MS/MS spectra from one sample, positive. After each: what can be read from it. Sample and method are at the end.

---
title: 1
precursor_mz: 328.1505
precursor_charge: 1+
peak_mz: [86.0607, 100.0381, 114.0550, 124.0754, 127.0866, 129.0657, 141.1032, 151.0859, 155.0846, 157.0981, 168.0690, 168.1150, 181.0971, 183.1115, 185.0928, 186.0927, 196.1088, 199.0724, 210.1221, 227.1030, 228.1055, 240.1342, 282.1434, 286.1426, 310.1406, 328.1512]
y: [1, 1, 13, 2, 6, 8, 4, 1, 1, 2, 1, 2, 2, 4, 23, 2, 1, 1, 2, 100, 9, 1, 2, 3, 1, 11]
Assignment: The ion is C14H22N3O6+. (p = 0.92). Retention 0.3 min.
Peaks: 114.0550: C5H8NO2+ | 127.0866: C6H11N2O+ | 129.0657: C5H9N2O2+ | 141.1032: C7H13N2O+ | 185.0928: C8H13N2O3+ | 227.1030: C10H15N2O4+ | 328.1512: C14H22N3O6+ precursor

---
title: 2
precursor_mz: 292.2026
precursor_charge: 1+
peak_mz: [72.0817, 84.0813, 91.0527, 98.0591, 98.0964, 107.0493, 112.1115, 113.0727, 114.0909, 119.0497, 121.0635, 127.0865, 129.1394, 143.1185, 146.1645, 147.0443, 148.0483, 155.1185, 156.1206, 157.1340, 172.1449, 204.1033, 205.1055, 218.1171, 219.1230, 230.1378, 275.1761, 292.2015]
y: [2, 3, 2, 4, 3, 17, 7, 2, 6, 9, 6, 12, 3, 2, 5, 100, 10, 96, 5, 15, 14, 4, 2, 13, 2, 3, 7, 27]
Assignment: Level 4: C16H25N3O2 | [M+H]+. Retention 0.4 min.
Peaks: 107.0493: C7H7O+ | 112.1115: C7H14N+ | 114.0909: C6H12NO+ | 119.0497: C8H7O+ | 127.0865: C6H11N2O+ | 146.1645: C7H20N3+ | 147.0443: C9H7O2+ | 155.1185: C8H15N2O+ | 157.1340: C8H17N2O+ | 172.1449: C8H18N3O+ | 218.1171: C13H16NO2+ | 275.1761: C16H23N2O2+ | 292.2015: C16H26N3O2+ precursor

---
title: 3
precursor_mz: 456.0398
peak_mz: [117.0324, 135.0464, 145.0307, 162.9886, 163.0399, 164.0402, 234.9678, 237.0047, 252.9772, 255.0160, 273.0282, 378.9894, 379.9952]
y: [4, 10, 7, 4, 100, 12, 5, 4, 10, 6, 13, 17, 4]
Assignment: Unassigned. Retention 2.2 min.

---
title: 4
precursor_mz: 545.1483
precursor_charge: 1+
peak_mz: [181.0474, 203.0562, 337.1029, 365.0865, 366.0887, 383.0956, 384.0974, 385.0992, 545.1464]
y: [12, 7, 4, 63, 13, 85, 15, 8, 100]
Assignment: Ion C21H30NaO15+, likely [M+Na]+ of C21H30O15; structure open. (p = 0.97). Retention 2.8 min.
Peaks: 181.0474: C7H10NaO4+ | 203.0562: C8H11O6+ | 383.0956: C15H20NaO10+ | 545.1464: C21H30NaO15+ precursor
Chance of each structure for C21H30O15 [M+Na]+: 8% OCC1=CC(O)C2(OC3OC(CO)C(O)C(O)C3O)C=COC(OC3OC(CO)C(O)C(O)C3O)=C12 | 5% COc1cc(C(=O)OCC2OC(OC3(CO)OC(CO)C(O)C3O)C(O)C(O)C2O)cc(OC)c1O | 87% none of these

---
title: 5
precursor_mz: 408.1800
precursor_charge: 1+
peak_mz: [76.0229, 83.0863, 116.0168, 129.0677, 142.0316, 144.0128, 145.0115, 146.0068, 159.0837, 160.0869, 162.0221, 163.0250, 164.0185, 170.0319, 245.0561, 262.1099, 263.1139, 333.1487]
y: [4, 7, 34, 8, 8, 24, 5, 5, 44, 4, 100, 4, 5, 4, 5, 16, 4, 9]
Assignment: Ion C16H30N3O7S+, likely [M+H]+ of C16H29N3O7S; structure open. Likely class: Carboxylic acids and derivatives. (p = 0.97). Retention 2.9 min.
Peaks: 83.0863: C6H11+ | 116.0168: C4H6NOS+ | 142.0316: C6H8NOS+ | 145.0115: C9H5S+ | 159.0837: C8H15OS+ | 162.0221: C5H8NO3S+ | 164.0185: C4H6NO6+ | 333.1487: C14H25N2O5S+
Chance of each structure for C16H29N3O7S [M+H]+: 30% CCCC(CCO)SCC(NC(=O)CCC(N)C(=O)O)C(=O)NCC(=O)O | 70% none of these

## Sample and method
Source given for the study: food metagenome
MS platform: maXis
Material: food
Method: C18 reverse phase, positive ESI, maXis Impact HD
Extract: ethanol-water
Study: GFOP - Food - Plate1-26;28
Accession: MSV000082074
